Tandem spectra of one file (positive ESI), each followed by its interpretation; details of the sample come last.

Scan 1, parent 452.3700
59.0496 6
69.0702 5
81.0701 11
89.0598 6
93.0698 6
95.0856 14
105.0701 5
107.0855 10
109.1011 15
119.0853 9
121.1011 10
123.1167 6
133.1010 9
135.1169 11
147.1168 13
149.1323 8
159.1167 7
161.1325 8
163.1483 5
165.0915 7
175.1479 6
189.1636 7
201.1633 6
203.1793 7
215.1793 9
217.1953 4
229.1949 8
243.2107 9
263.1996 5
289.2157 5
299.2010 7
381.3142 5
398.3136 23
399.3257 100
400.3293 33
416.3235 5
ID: Likely formula C27H46O4 ([M+NH4]+, ion C27H50NO4+). Likely class: Steroids and steroid derivatives. Confidence 0.91. Elutes at 323 s.
Chance of each structure for C27H46O4 [M+NH4]+: 3beta,7beta-Dihydroxy-5beta-cholestan-26-oic acid, CC(CCCC(C)C1CCC2C3C(O)CC4CC(O)CCC4(C)C3CCC12C)C(=O)O: 0.29; 3beta,12alpha-Dihydroxy-5beta-cholestan-26-oic acid, CC(CCCC(C)C1CCC2C3CCC4CC(O)CCC4(C)C3CC(O)C12C)C(=O)O: 0.10; other: 0.61
Assigned peaks: m/z 399.3257 C27H43O2+ (2 H2O + NH3 lost); m/z 381.3142 C27H41O+ (H9NO3 lost); m/z 263.1996 C17H27O2+; m/z 243.2107 C18H27+; m/z 229.1949 C17H25+; m/z 217.1953 C16H25+; m/z 215.1793 C16H23+; m/z 203.1793 C15H23+; m/z 201.1633 C15H21+; m/z 189.1636 C14H21+; m/z 175.1479 C13H19+; m/z 165.0915 C10H13O2+; m/z 163.1483 C12H19+; m/z 161.1325 C12H17+; m/z 159.1167 C12H15+; m/z 149.1323 C11H17+; m/z 147.1168 C11H15+; m/z 135.1169 C10H15+; m/z 133.1010 C10H13+; m/z 123.1167 C9H15+; m/z 121.1011 C9H13+; m/z 119.0853 C9H11+; m/z 109.1011 C8H13+; m/z 107.0855 C8H11+; m/z 105.0701 C8H9+; m/z 95.0856 C7H11+; m/z 93.0698 C7H9+; m/z 81.0701 C6H9+; m/z 69.0702 C5H9+; m/z 59.0496 C3H7O+

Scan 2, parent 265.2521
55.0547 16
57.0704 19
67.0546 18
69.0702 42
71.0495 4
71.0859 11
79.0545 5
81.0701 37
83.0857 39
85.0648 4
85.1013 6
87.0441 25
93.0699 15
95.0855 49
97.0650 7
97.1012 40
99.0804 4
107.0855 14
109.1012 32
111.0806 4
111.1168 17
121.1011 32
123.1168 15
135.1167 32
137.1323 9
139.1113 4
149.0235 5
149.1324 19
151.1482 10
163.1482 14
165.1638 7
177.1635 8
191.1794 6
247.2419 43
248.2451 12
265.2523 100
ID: Composition C18H33O+; not identified further. Likely class: Fatty Acyls. Confidence 1.00. Elutes at 325 s.
Assigned peaks: m/z 265.2523 precursor; m/z 247.2419 C18H31+ (H2O lost); m/z 191.1794 C14H23+ (C4H10O lost); m/z 177.1635 C13H21+ (C5H12O lost); m/z 165.1638 C12H21+; m/z 163.1482 C12H19+; m/z 151.1482 C11H19+; m/z 149.1324 C11H17+; m/z 139.1113 C9H15O+; m/z 137.1323 C10H17+; m/z 135.1167 C10H15+; m/z 123.1168 C9H15+; m/z 121.1011 C9H13+; m/z 111.1168 C8H15+; m/z 111.0806 C7H11O+; m/z 109.1012 C8H13+; m/z 107.0855 C8H11+; m/z 99.0804 C6H11O+; m/z 97.1012 C7H13+; m/z 97.0650 C6H9O+; m/z 95.0855 C7H11+; m/z 93.0699 C7H9+; m/z 85.1013 C6H13+; m/z 85.0648 C5H9O+; m/z 83.0857 C6H11+; m/z 81.0701 C6H9+; m/z 79.0545 C6H7+; m/z 71.0859 C5H11+; m/z 71.0495 C4H7O+; m/z 69.0702 C5H9+; m/z 67.0546 C5H7+; m/z 57.0704 C4H9+; m/z 55.0547 C4H7+

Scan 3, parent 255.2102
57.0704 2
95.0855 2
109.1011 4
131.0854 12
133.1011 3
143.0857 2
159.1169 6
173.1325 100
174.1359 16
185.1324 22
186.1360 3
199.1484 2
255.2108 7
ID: Composition C19H27+; not identified further. Confidence 1.00. Elutes at 325 s.
Chance of each structure: 18-Norabieta-8,11,13-trien-4-ol, CC(C)c1ccc2c(c1)CCC1C(C)(O)CCCC21C as [M+H-H2O]+: 0.38; C=C1CCCC2(C)c3ccc(C(C)C)cc3CCC12 as [M+H]+: 0.17; CC1=CCC2(C)c3ccc(C(C)C)cc3CCC2C1 as [M+H]+: 0.04; other: 0.41
Assigned peaks: m/z 255.2108 precursor; m/z 185.1324 C14H17+ (C5H10 lost); m/z 173.1325 C13H17+ (C6H10 lost); m/z 159.1169 C12H15+ (C7H12 lost); m/z 131.0854 C10H11+

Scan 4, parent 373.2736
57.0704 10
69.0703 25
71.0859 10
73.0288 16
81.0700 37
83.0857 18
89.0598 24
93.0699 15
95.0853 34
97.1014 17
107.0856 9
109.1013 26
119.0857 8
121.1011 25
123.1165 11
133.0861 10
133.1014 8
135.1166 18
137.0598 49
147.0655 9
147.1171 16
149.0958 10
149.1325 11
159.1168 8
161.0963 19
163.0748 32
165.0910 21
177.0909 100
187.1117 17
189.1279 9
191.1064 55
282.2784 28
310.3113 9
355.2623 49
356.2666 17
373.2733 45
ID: Composition C24H37O3+; not identified further. Confidence 0.99. Elutes at 326 s.
Assigned peaks: m/z 373.2733 precursor; m/z 355.2623 C24H35O2+ (H2O lost); m/z 191.1064 C12H15O2+; m/z 189.1279 C13H17O+; m/z 187.1117 C13H15O+; m/z 177.0909 C11H13O2+; m/z 165.0910 C10H13O2+; m/z 163.0748 C10H11O2+; m/z 161.0963 C11H13O+; m/z 159.1168 C12H15+; m/z 149.1325 C11H17+; m/z 149.0958 C10H13O+; m/z 147.1171 C11H15+; m/z 137.0598 C8H9O2+; m/z 135.1166 C10H15+; m/z 133.1014 C10H13+; m/z 123.1165 C9H15+; m/z 121.1011 C9H13+; m/z 119.0857 C9H11+; m/z 109.1013 C8H13+; m/z 107.0856 C8H11+; m/z 97.1014 C7H13+; m/z 95.0853 C7H11+; m/z 93.0699 C7H9+; m/z 83.0857 C6H11+; m/z 81.0700 C6H9+; m/z 73.0288 C3H5O2+; m/z 71.0859 C5H11+; m/z 69.0703 C5H9+; m/z 57.0704 C4H9+

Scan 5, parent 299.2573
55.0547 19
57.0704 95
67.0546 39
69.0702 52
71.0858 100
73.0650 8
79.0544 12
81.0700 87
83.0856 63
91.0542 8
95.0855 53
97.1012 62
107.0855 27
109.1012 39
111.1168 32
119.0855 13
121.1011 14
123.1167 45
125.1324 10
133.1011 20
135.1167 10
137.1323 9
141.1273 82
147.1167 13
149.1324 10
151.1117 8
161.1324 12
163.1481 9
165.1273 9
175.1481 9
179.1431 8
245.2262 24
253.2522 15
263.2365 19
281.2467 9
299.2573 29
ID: Composition C18H35O3+; not identified further. Likely class: Fatty Acyls. Confidence 1.00. Elutes at 326 s.
Assigned peaks: m/z 299.2573 precursor; m/z 281.2467 C18H33O2+ (H2O lost); m/z 263.2365 C18H31O+ (2 H2O lost); m/z 253.2522 C17H33O+ (CH2O2 lost); m/z 245.2262 C18H29+ (3 H2O lost); m/z 163.1481 C12H19+; m/z 161.1324 C12H17+; m/z 151.1117 C10H15O+; m/z 149.1324 C11H17+; m/z 147.1167 C11H15+; m/z 141.1273 C9H17O+; m/z 137.1323 C10H17+; m/z 135.1167 C10H15+; m/z 133.1011 C10H13+; m/z 125.1324 C9H17+; m/z 123.1167 C9H15+; m/z 121.1011 C9H13+; m/z 119.0855 C9H11+; m/z 111.1168 C8H15+; m/z 109.1012 C8H13+; m/z 107.0855 C8H11+; m/z 97.1012 C7H13+; m/z 95.0855 C7H11+; m/z 91.0542 C7H7+; m/z 83.0856 C6H11+; m/z 81.0700 C6H9+; m/z 79.0544 C6H7+; m/z 73.0650 C4H9O+; m/z 71.0858 C5H11+; m/z 69.0702 C5H9+; m/z 67.0546 C5H7+; m/z 57.0704 C4H9+; m/z 55.0547 C4H7+

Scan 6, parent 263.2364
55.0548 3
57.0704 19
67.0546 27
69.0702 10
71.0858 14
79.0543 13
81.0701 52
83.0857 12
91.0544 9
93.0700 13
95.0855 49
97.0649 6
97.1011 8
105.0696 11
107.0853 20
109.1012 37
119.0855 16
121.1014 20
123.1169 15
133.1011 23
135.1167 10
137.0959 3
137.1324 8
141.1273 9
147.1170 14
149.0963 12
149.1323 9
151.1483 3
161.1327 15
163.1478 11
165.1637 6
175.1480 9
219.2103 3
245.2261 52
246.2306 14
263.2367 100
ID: Composition C18H31O+; not identified further. Likely class: Fatty Acyls. Confidence 1.00. Elutes at 327 s.
Assigned peaks: m/z 263.2367 precursor; m/z 245.2261 C18H29+ (H2O lost); m/z 219.2103 C16H27+ (C2H4O lost); m/z 175.1480 C13H19+ (C5H12O lost); m/z 165.1637 C12H21+ (C6H10O lost); m/z 163.1478 C12H19+; m/z 161.1327 C12H17+; m/z 151.1483 C11H19+; m/z 149.1323 C11H17+; m/z 149.0963 C10H13O+; m/z 147.1170 C11H15+; m/z 141.1273 C9H17O+; m/z 137.1324 C10H17+; m/z 137.0959 C9H13O+; m/z 135.1167 C10H15+; m/z 133.1011 C10H13+; m/z 123.1169 C9H15+; m/z 121.1014 C9H13+; m/z 119.0855 C9H11+; m/z 109.1012 C8H13+; m/z 107.0853 C8H11+; m/z 105.0696 C8H9+; m/z 97.1011 C7H13+; m/z 97.0649 C6H9O+; m/z 95.0855 C7H11+; m/z 93.0700 C7H9+; m/z 91.0544 C7H7+; m/z 83.0857 C6H11+; m/z 81.0701 C6H9+; m/z 79.0543 C6H7+; m/z 71.0858 C5H11+; m/z 69.0702 C5H9+; m/z 67.0546 C5H7+; m/z 57.0704 C4H9+; m/z 55.0548 C4H7+

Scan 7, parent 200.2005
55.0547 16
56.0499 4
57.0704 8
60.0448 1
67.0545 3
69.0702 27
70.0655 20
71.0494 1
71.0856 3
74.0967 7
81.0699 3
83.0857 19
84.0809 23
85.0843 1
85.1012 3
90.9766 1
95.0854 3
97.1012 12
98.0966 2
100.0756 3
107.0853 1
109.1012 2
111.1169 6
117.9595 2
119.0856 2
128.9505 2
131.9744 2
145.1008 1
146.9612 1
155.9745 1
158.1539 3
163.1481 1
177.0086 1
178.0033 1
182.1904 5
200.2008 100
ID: Composition C12H26NO+; not identified further. Confidence 1.00. Elutes at 327 s.
Assigned peaks: m/z 200.2008 precursor; m/z 182.1904 C12H24N+ (H2O lost); m/z 158.1539 C9H20NO+ (C3H6 lost); m/z 111.1169 C8H15+ (C4H11NO lost); m/z 109.1012 C8H13+ (C4H13NO lost); m/z 100.0756 C5H10NO+; m/z 98.0966 C6H12N+; m/z 97.1012 C7H13+; m/z 95.0854 C7H11+; m/z 85.1012 C6H13+; m/z 84.0809 C5H10N+; m/z 83.0857 C6H11+; m/z 81.0699 C6H9+; m/z 74.0967 C4H12N+; m/z 71.0856 C5H11+; m/z 70.0655 C4H8N+; m/z 69.0702 C5H9+; m/z 67.0545 C5H7+; m/z 60.0448 C2H6NO+; m/z 57.0704 C4H9+; m/z 56.0499 C3H6N+; m/z 55.0547 C4H7+

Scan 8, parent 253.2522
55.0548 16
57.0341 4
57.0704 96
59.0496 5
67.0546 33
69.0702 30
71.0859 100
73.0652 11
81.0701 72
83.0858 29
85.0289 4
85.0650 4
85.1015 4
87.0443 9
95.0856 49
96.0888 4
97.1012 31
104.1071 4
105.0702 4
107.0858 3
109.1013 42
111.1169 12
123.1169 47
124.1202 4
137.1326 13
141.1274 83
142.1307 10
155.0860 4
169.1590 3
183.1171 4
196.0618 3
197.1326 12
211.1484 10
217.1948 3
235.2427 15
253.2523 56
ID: Composition C17H33O+; not identified further. Likely class: Fatty Acyls. Confidence 1.00. Elutes at 328 s.
Assigned peaks: m/z 253.2523 precursor; m/z 235.2427 C17H31+ (H2O lost); m/z 141.1274 C9H17O+; m/z 137.1326 C10H17+; m/z 123.1169 C9H15+; m/z 111.1169 C8H15+; m/z 109.1013 C8H13+; m/z 97.1012 C7H13+; m/z 95.0856 C7H11+; m/z 85.1015 C6H13+; m/z 83.0858 C6H11+; m/z 81.0701 C6H9+; m/z 73.0652 C4H9O+; m/z 71.0859 C5H11+; m/z 69.0702 C5H9+; m/z 67.0546 C5H7+; m/z 59.0496 C3H7O+; m/z 57.0704 C4H9+; m/z 57.0341 C3H5O+; m/z 55.0548 C4H7+

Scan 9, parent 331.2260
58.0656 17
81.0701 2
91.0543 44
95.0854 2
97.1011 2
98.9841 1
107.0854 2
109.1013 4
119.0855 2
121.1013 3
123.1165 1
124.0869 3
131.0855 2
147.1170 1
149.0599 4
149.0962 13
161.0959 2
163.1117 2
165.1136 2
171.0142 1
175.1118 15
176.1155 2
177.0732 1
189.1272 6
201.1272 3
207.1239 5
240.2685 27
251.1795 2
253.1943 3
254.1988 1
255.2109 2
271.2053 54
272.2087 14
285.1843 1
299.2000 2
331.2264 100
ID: Likely formula C21H30O3 ([M+H]+, ion C21H31O3+). Confidence 0.95. Elutes at 328 s.
Chance of each structure for C21H30O3 [M+H]+: COC(=O)C1(C)CCCC2(C)C3CC4C(=O)CC3(C=C4C)CCC12: 0.08; COC(=O)C1(C)CCCC2(C)C1CCC13CC4OC=CC41CCC23: 0.04; COC(=O)C1(C)CCCC2(C)C3CC4CCC3(C=C4C=O)CCC12: 0.04; other: 0.84
Assigned peaks: m/z 331.2264 precursor; m/z 271.2053 C19H27O+ (C2H4O2 lost); m/z 255.2109 C19H27+ (C2H4O3 lost); m/z 253.1943 C19H25+ (C2H6O3 lost); m/z 251.1795 C19H23+ (C2H8O3 lost); m/z 201.1272 C14H17O+; m/z 189.1272 C13H17O+; m/z 175.1118 C12H15O+; m/z 161.0959 C11H13O+; m/z 149.0962 C10H13O+; m/z 149.0599 C9H9O2+; m/z 121.1013 C9H13+; m/z 109.1013 C8H13+; m/z 97.1011 C7H13+; m/z 91.0543 C7H7+

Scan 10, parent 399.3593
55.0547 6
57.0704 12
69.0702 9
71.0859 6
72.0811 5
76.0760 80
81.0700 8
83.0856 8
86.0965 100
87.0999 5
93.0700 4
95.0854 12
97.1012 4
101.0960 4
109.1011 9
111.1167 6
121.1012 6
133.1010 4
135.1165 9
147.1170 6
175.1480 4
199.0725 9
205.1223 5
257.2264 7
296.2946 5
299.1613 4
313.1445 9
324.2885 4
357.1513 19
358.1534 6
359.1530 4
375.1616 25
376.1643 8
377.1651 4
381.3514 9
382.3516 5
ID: Likely formula C23H46N2O3 ([M+H]+, ion C23H47N2O3+). Likely class: Carboxylic acids and derivatives. Confidence 0.94. Elutes at 329 s.
Assigned peaks: m/z 324.2885 C20H38NO2+ (C3H9NO lost); m/z 296.2946 C19H38NO+; m/z 205.1223 C13H17O2+; m/z 175.1480 C13H19+; m/z 147.1170 C11H15+; m/z 135.1165 C10H15+; m/z 133.1010 C10H13+; m/z 121.1012 C9H13+; m/z 111.1167 C8H15+; m/z 109.1011 C8H13+; m/z 101.0960 C6H13O+; m/z 97.1012 C7H13+; m/z 95.0854 C7H11+; m/z 93.0700 C7H9+; m/z 86.0965 C5H12N+; m/z 83.0856 C6H11+; m/z 81.0700 C6H9+; m/z 76.0760 C3H10NO+; m/z 72.0811 C4H10N+; m/z 71.0859 C5H11+; m/z 69.0702 C5H9+; m/z 57.0704 C4H9+; m/z 55.0547 C4H7+

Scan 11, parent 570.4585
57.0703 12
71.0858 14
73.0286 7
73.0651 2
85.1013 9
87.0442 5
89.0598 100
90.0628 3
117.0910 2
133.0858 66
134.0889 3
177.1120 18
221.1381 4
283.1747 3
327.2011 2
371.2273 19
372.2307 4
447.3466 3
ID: Likely formula C29H60O9 ([M+NH4]+, ion C29H64NO9+). Likely class: Organooxygen compounds. Confidence 0.94. Elutes at 333 s.
Chance of each structure for C29H60O9 [M+NH4]+: CCCCCCCCCCCC(C)OCCOCCOCCOCCOCCOCCOCCOCCO: 0.26; CCCCCCCCCCCCCOCCOCCOCCOCCOCCOCCOCCOCCO: 0.14; CCCCCCCCCCC(CC)OCCOCCOCCOCCOCCOCCOCCOCCO (in silico): 0.04; CCCCCCC(CCCCCC)OCCOCCOCCOCCOCCOCCOCCOCCO (in silico): 0.03; other: 0.53
Assigned peaks: m/z 371.2273 C16H35O9+; m/z 177.1120 C8H17O4+; m/z 133.0858 C6H13O3+; m/z 89.0598 C4H9O2+; m/z 87.0442 C4H7O2+; m/z 85.1013 C6H13+; m/z 73.0286 C3H5O2+; m/z 71.0858 C5H11+; m/z 57.0703 C4H9+

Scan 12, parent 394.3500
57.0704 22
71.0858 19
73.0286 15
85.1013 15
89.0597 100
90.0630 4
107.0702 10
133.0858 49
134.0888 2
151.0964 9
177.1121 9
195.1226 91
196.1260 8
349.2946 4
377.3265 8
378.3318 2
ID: Likely formula C21H44O5 ([M+NH4]+, ion C21H48NO5+). Likely class: Organooxygen compounds. Confidence 0.99. Elutes at 333 s.
Chance of each structure for C21H44O5 [M+NH4]+: 2-[2-[2-(2-tridecoxyethoxy)ethoxy]ethoxy]ethanol, CCCCCCCCCCCCCOCCOCCOCCOCCO: 0.30; 2-[2-[2-[2-(11-methyldodecoxy)ethoxy]ethoxy]ethoxy]ethanol, CC(C)CCCCCCCCCCOCCOCCOCCOCCO: 0.05; other: 0.65
Assigned peaks: m/z 377.3265 C21H45O5+ (NH3 lost); m/z 195.1226 C8H19O5+; m/z 151.0964 C6H15O4+; m/z 107.0702 C4H11O3+; m/z 85.1013 C6H13+; m/z 73.0286 C3H5O2+; m/z 71.0858 C5H11+; m/z 57.0704 C4H9+

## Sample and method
Sample origin: Rattus norvegicus
MS platform: Q Exactive
This injection: material: feces
Study: ONR RatStudy
Repository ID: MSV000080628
